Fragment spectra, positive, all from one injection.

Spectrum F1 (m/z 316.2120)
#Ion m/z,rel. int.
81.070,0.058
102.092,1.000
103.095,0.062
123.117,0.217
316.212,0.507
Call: C16H30NO5+; most likely C16H29NO5 as [M+H]+. No structure assigned. Likely class: Fatty Acyls. Estimated probability 0.92. RT 109 s.
Ranked candidates for C16H29NO5 [M+H]+: 11% COC(=O)CCC(=O)OCCN1C(C)(C)CC(O)CC1(C)C; 3% CC1(C)CC(OC(=O)CCCC(=O)O)CC(C)(C)N1CCO (in silico); 3% COC(=O)CCC(=O)OC1CC(C)(C)N(CCO)C(C)(C)C1 (in silico); 83% something else

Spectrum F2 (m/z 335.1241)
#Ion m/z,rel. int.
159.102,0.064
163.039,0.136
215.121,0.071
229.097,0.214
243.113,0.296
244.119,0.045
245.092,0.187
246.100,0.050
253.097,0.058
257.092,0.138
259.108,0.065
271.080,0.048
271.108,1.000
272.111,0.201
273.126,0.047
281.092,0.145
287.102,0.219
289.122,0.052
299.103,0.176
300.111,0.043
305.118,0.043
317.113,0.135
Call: Main product ions: 299.103 C16H15N2O4+, 287.102 C15H15N2O4+, 271.108 C15H15N2O3+, 245.092 C13H13N2O3+, 243.113 C14H15N2O2+, 229.097 C13H13N2O2+. Composition C16H19N2O6+; not identified further. Estimated probability 0.99. RT 112 s.

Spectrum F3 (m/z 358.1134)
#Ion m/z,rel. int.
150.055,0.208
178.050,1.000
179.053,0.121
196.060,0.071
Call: Fragment formulas: 196.060 C9H10NO4+, 178.050 C9H8NO3+, 150.055 C8H8NO2+. Composition C15H20NO9+; not identified further. Estimated probability 1.00. RT 112 s.

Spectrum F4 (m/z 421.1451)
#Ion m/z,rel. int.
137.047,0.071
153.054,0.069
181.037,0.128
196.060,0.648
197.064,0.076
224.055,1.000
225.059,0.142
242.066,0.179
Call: Fragment formulas: 242.066 C10H12NO6+, 224.055 C10H10NO5+, 196.060 C9H10NO4+, 153.054 C8H9O3+. Composition C16H25N2O11+; not identified further. Estimated probability 1.00. RT 124 s.

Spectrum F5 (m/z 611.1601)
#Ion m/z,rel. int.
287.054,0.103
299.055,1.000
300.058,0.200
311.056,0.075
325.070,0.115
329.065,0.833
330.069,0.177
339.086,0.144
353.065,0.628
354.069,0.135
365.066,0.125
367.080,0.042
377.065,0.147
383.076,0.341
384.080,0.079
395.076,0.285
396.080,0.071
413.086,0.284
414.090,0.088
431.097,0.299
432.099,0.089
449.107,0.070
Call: Peaks explained: 329.065 C17H13O7+, 299.055 C16H11O6+. Composition C27H31O16+; not identified further. Likely class: Flavonoids. Estimated probability 1.00. RT 124 s.

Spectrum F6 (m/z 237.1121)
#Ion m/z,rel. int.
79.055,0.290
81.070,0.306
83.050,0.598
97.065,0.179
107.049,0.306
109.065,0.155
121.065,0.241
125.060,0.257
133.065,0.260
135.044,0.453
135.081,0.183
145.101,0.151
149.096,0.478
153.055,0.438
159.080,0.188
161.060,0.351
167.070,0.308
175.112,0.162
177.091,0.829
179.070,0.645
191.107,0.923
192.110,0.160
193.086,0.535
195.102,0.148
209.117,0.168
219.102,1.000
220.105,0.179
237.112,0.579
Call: Composition C13H17O4+; not identified further. Estimated probability 1.00. RT 124 s.

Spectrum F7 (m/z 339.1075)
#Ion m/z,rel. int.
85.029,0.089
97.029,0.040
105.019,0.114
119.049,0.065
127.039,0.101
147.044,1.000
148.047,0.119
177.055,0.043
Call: Peaks explained: 177.055 C10H9O3+, 147.044 C9H7O2+, 127.039 C6H7O3+, 119.049 C8H7O+, 105.019 C3H5O4+, 85.029 C4H5O2+. Composition C16H19O8+; not identified further. Estimated probability 0.99. RT 126 s.

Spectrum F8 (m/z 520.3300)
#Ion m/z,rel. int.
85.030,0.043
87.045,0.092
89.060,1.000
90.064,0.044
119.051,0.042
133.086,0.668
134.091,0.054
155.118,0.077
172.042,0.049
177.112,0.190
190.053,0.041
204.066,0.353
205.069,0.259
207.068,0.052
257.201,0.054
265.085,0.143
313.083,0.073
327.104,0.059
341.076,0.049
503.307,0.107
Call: Composition C22H50NO12+; not identified further. Estimated probability 0.98. RT 142 s.

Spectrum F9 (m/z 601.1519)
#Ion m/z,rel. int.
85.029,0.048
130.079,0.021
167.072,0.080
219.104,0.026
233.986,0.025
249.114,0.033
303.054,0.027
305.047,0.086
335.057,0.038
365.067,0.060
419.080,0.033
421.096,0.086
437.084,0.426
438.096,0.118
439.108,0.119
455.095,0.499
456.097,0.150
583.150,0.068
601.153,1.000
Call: Vitexin-2''-O-rhamnoside, CC1OC(OC2C(c3c(O)cc(O)c4c(=O)cc(-c5ccc(O)cc5)oc34)OC(CO)C(O)C2O)C(O)C(O)C1O or a close isomer (C27H30O14, [M+Na]+). Estimated probability 0.98. RT 149 s.
Ranked candidates for C27H30O14 [M+Na]+: 32% Vitexin-2''-O-rhamnoside, CC1OC(OC2C(c3c(O)cc(O)c4c(=O)cc(-c5ccc(O)cc5)oc34)OC(CO)C(O)C2O)C(O)C(O)C1O; 7% isovitexin 2''-O-rhamnoside, CC1OC(OC2C(c3c(O)cc4oc(-c5ccc(O)cc5)cc(=O)c4c3O)OC(CO)C(O)C2O)C(O)C(O)C1O; 3% CC1OC(OC2C(O)C(CO)OC(c3c(O)cc4oc(-c5ccc(O)cc5)cc(=O)c4c3O)C2O)C(O)C(O)C1O; 58% something else

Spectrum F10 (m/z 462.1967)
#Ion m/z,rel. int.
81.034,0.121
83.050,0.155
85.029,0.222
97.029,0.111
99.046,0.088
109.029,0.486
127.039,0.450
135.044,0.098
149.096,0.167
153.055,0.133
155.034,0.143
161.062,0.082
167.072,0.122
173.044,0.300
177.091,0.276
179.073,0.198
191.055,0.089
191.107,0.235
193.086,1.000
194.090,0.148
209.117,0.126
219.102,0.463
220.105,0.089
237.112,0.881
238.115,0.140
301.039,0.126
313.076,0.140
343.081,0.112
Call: C20H32NO11+; most likely C20H28O11 as [M+NH4]+. No structure assigned. Estimated probability 0.86. RT 155 s.

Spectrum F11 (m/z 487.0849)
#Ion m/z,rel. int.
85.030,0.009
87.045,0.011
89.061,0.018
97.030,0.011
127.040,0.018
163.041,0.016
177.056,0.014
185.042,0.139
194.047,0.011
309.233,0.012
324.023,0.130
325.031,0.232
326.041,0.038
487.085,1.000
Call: Hyperoside, O=c1c(OC2OC(CO)C(O)C(O)C2O)c(-c2ccc(O)c(O)c2)oc2cc(O)cc(O)c12 or a close isomer (C21H20O12, [M+Na]+). Estimated probability 0.91. RT 155 s.
Ranked candidates for C21H20O12 [M+Na]+: 29% Hyperoside, O=c1c(OC2OC(CO)C(O)C(O)C2O)c(-c2ccc(O)c(O)c2)oc2cc(O)cc(O)c12; 9% Isoquercitroside, O=c1c(OC2OC(C(O)CO)C(O)C2O)c(-c2ccc(O)c(O)c2)oc2cc(O)cc(O)c12; 3% O=c1c(OC2OC(CO)C(O)C(O)C2O)c(-c2cc(O)cc(O)c2)oc2cc(O)cc(O)c12; 59% something else

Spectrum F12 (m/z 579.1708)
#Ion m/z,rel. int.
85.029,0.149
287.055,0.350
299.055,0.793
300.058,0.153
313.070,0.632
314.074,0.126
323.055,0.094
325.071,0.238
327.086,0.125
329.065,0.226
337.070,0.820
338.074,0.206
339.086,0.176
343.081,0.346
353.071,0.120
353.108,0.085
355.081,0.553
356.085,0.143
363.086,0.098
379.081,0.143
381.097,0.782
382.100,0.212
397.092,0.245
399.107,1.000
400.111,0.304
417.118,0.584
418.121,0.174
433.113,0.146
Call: C27H31O14+; most likely C27H30O14 as [M+H]+. No structure assigned. Estimated probability 1.00. RT 157 s.

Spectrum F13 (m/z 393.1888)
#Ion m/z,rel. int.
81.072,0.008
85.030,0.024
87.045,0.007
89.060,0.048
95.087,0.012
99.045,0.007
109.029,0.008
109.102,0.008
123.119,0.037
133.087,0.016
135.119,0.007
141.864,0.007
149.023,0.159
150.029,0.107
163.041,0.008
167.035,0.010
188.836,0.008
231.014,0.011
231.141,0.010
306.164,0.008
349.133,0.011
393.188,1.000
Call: Composition C19H30NaO7+; not identified further. This ion alone may not settle the call. Estimated probability 0.95. RT 160 s.

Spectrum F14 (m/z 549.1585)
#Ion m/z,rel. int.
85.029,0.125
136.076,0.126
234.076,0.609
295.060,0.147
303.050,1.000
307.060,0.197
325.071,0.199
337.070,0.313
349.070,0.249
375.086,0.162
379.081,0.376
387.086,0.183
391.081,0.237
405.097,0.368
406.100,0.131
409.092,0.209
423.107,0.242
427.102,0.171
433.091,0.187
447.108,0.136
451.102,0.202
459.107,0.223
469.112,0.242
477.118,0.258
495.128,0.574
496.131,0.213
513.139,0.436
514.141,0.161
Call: C26H29O13+; most likely C26H28O13 as [M+H]+. No structure assigned. Estimated probability 0.98. RT 160 s.
Ranked candidates for C26H28O13 [M+H]+: 6% CC1OC(c2c(O)c(C3OCC(O)C(O)C3O)c3oc(-c4ccc(O)cc4)cc(=O)c3c2O)C(O)C(O)C1O (in silico); 4% CC1OC(c2c(O)c(C3OCC(O)C(O)C3O)c(O)c3c(=O)cc(-c4ccc(O)cc4)oc23)C(O)C(O)C1O (in silico); 90% something else

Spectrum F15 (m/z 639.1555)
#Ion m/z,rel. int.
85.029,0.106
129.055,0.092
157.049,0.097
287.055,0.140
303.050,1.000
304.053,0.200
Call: Main product ions: 303.050 C15H11O7+, 287.055 C15H11O6+. Composition C28H31O17+; not identified further. Likely class: Flavonoids. Estimated probability 1.00. RT 160 s.

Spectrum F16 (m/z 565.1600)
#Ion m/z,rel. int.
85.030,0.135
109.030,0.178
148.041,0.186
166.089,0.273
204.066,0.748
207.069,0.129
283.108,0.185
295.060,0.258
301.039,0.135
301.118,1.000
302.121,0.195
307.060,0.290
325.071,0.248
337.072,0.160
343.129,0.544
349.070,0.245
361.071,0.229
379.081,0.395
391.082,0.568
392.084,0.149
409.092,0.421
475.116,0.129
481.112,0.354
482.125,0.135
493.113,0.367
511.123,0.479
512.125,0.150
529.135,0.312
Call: Unassigned. RT 162 s.

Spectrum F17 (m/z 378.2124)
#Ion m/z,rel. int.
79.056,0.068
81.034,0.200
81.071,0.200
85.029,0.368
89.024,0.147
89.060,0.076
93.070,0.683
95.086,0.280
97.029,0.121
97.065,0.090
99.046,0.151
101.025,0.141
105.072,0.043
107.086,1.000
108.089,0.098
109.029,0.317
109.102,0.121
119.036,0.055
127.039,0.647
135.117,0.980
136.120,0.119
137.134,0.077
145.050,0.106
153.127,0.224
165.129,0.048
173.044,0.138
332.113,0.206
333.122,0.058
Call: Level 3: related to the [M+NH4]+ ion of 2-[(2E)-4-hydroxy-3,7-dimethylocta-2,6-dienoxy]-6-(hydroxymethyl)oxane-3,4,5-triol, CC(C)=CCC(O)C(C)=CCOC1OC(CO)C(O)C(O)C1O, with +CO (+27.9949 Da). (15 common, 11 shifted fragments) Ion C17H32NO8+, neutral C17H28O8. The link is tentative. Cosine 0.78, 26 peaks. RT 164 s.

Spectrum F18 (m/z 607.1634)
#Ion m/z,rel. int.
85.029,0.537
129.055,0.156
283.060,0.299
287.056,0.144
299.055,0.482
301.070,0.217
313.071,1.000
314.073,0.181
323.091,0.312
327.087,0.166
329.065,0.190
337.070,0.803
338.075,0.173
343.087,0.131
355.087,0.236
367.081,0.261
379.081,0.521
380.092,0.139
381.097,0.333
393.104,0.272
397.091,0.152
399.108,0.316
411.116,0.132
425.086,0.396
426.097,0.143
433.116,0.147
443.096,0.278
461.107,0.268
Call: C28H31O15+; most likely C28H30O15 as [M+H]+. No structure assigned. Likely class: Flavonoids. Estimated probability 0.91. RT 167 s.

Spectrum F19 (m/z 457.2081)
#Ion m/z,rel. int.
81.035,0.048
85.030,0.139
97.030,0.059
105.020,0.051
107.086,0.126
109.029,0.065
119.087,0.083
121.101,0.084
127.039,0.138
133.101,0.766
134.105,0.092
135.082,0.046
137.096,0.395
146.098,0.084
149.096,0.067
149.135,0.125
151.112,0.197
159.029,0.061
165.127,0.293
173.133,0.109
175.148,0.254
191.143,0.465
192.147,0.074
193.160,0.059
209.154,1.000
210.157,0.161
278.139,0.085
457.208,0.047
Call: Main product ions: 209.154 C13H21O2+, 133.101 C10H13+. C22H33O10+; most likely C22H32O10 as [M+H]+. No structure assigned. Likely class: Fatty Acyls. Estimated probability 0.93. RT 170 s.
Ranked candidates for C22H32O10 [M+H]+: 19% CC1=CC(=O)CC(C)(C)C1C=CC(C)OC1OC(COC(=O)CC(=O)O)C(O)C(O)C1O (in silico); 81% something else

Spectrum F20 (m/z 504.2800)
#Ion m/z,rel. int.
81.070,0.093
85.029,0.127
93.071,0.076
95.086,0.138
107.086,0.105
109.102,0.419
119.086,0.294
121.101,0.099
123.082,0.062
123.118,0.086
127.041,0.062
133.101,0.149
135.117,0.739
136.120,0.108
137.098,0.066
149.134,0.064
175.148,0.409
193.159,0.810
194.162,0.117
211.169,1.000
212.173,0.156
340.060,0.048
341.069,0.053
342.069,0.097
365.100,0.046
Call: C24H42NO10+; most likely C24H38O10 as [M+NH4]+. No structure assigned. Likely class: Fatty Acyls. Estimated probability 0.94. RT 180 s.

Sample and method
Species: Zea mays
MS platform: Q-Exactive
Method: Q-Exactive LC-MS/MS
Health: infected
Project: 3D-Maize I
